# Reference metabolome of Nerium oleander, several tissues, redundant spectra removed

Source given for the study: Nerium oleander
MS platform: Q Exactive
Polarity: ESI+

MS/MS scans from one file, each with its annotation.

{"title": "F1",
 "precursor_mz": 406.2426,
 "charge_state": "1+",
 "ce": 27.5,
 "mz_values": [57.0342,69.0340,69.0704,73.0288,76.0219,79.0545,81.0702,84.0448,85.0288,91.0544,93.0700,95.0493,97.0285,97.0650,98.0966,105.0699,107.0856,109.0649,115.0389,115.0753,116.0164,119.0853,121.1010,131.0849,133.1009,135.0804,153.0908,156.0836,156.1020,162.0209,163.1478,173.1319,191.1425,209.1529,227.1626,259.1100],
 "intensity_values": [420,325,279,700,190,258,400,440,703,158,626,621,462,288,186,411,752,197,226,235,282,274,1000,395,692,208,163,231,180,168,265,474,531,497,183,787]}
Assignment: Ion formula C19H36NO8+; adduct and structure open. Confidence 0.98.
Peaks:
  57.0342 = C3H5O+
  69.0340 = C4H5O+
  69.0704 = C5H9+
  73.0288 = C3H5O2+
  79.0545 = C6H7+
  81.0702 = C6H9+
  85.0288 = C4H5O2+
  91.0544 = C7H7+
  93.0700 = C7H9+
  95.0493 = C6H7O+
  97.0285 = C5H5O2+
  97.0650 = C6H9O+
  105.0699 = C8H9+
  107.0856 = C8H11+
  109.0649 = C7H9O+
  115.0389 = C5H7O3+
  115.0753 = C6H11O2+
  119.0853 = C9H11+
  121.1010 = C9H13+
  131.0849 = C10H11+
  133.1009 = C10H13+
  135.0804 = C9H11O+
  153.0908 = C9H13O2+
  156.1020 = C8H14NO2+
  163.1478 = C12H19+
  173.1319 = C13H17+
  191.1425 = C13H19O+
  209.1529 = C13H21O2+

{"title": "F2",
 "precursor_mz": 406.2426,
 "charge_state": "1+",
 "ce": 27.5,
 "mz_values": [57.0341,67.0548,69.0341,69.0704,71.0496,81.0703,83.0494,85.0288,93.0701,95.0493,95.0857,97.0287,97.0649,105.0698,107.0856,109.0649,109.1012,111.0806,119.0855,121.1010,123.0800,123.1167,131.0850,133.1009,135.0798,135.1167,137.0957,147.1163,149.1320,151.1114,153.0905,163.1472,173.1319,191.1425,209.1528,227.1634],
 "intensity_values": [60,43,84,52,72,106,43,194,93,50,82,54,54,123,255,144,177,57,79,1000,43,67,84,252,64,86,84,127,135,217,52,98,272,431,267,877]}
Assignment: Ion C19H36NO8+, likely [M+NH4]+ of C19H32O8; structure open. Confidence 0.95.
Peaks:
  57.0341 = C3H5O+
  67.0548 = C5H7+
  69.0341 = C4H5O+
  69.0704 = C5H9+
  71.0496 = C4H7O+
  81.0703 = C6H9+
  83.0494 = C5H7O+
  85.0288 = C4H5O2+
  93.0701 = C7H9+
  95.0493 = C6H7O+
  95.0857 = C7H11+
  97.0287 = C5H5O2+
  97.0649 = C6H9O+
  105.0698 = C8H9+
  107.0856 = C8H11+
  109.0649 = C7H9O+
  109.1012 = C8H13+
  111.0806 = C7H11O+
  119.0855 = C9H11+
  121.1010 = C9H13+
  123.0800 = C8H11O+
  123.1167 = C9H15+
  131.0850 = C10H11+
  133.1009 = C10H13+
  135.0798 = C9H11O+
  135.1167 = C10H15+
  137.0957 = C9H13O+
  147.1163 = C11H15+
  149.1320 = C11H17+
  151.1114 = C10H15O+
  153.0905 = C9H13O2+
  163.1472 = C12H19+
  173.1319 = C13H17+
  191.1425 = C13H19O+
  209.1528 = C13H21O2+
  227.1634 = C13H23O3+

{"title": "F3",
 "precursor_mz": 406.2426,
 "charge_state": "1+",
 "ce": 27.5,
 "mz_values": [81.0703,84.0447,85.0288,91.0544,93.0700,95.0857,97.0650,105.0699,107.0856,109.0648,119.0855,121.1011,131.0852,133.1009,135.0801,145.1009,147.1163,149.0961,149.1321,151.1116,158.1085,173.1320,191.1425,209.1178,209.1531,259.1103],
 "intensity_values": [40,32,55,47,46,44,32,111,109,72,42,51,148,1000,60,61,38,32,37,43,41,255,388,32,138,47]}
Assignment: Ion C19H36NO8+, likely [M+NH4]+ of C19H32O8; structure open. Class: Prenol lipids. Confidence 0.96.
Peaks:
  81.0703 = C6H9+
  85.0288 = C4H5O2+
  91.0544 = C7H7+
  93.0700 = C7H9+
  95.0857 = C7H11+
  105.0699 = C8H9+
  107.0856 = C8H11+
  109.0648 = C7H9O+
  119.0855 = C9H11+
  121.1011 = C9H13+
  131.0852 = C10H11+
  133.1009 = C10H13+
  135.0801 = C9H11O+
  145.1009 = C11H13+
  151.1116 = C10H15O+
  173.1320 = C13H17+
  191.1425 = C13H19O+
  209.1531 = C13H21O2+

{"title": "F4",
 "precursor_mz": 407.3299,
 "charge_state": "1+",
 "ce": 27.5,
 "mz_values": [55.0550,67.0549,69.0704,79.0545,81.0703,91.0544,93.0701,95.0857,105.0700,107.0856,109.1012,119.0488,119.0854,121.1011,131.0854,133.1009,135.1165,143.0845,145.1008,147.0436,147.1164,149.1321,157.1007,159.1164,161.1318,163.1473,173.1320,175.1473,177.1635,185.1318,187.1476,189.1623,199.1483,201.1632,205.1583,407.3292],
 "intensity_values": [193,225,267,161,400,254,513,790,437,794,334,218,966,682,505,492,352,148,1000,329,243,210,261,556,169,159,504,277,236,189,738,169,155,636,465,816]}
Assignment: Ion formula C29H43O+; adduct and structure open. Class: Prenol lipids. Confidence 0.95.
Peaks:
  55.0550 = C4H7+
  67.0549 = C5H7+
  69.0704 = C5H9+
  79.0545 = C6H7+
  81.0703 = C6H9+
  91.0544 = C7H7+
  93.0701 = C7H9+
  95.0857 = C7H11+
  105.0700 = C8H9+
  107.0856 = C8H11+
  109.1012 = C8H13+
  119.0488 = C8H7O+
  119.0854 = C9H11+
  121.1011 = C9H13+
  131.0854 = C10H11+
  133.1009 = C10H13+
  135.1165 = C10H15+
  143.0845 = C11H11+
  145.1008 = C11H13+
  147.1164 = C11H15+
  149.1321 = C11H17+
  157.1007 = C12H13+
  159.1164 = C12H15+
  161.1318 = C12H17+
  163.1473 = C12H19+
  173.1320 = C13H17+
  175.1473 = C13H19+
  177.1635 = C13H21+
  185.1318 = C14H17+
  187.1476 = C14H19+
  199.1483 = C15H19+
  201.1632 = C15H21+
  205.1583 = C14H21O+
  407.3292 = precursor

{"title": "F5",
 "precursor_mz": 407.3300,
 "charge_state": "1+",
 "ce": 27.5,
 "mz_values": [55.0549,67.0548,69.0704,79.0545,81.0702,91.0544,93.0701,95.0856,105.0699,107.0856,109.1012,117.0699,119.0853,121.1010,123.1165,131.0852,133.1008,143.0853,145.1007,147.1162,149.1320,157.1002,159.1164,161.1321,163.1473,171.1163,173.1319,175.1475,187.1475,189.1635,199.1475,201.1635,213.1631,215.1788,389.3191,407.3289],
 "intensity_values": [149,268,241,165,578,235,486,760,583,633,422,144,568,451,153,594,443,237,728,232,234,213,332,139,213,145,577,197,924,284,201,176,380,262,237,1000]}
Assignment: Ion formula C29H43O+; adduct and structure open. Confidence 0.95.
Peaks:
  55.0549 = C4H7+
  67.0548 = C5H7+
  69.0704 = C5H9+
  79.0545 = C6H7+
  81.0702 = C6H9+
  91.0544 = C7H7+
  93.0701 = C7H9+
  95.0856 = C7H11+
  105.0699 = C8H9+
  107.0856 = C8H11+
  109.1012 = C8H13+
  117.0699 = C9H9+
  119.0853 = C9H11+
  121.1010 = C9H13+
  123.1165 = C9H15+
  131.0852 = C10H11+
  133.1008 = C10H13+
  143.0853 = C11H11+
  145.1007 = C11H13+
  147.1162 = C11H15+
  149.1320 = C11H17+
  157.1002 = C12H13+
  159.1164 = C12H15+
  161.1321 = C12H17+
  163.1473 = C12H19+
  171.1163 = C13H15+
  173.1319 = C13H17+
  175.1475 = C13H19+
  187.1475 = C14H19+
  189.1635 = C14H21+
  199.1475 = C15H19+
  201.1635 = C15H21+
  213.1631 = C16H21+
  215.1788 = C16H23+
  389.3191 = C29H41+
  407.3289 = precursor
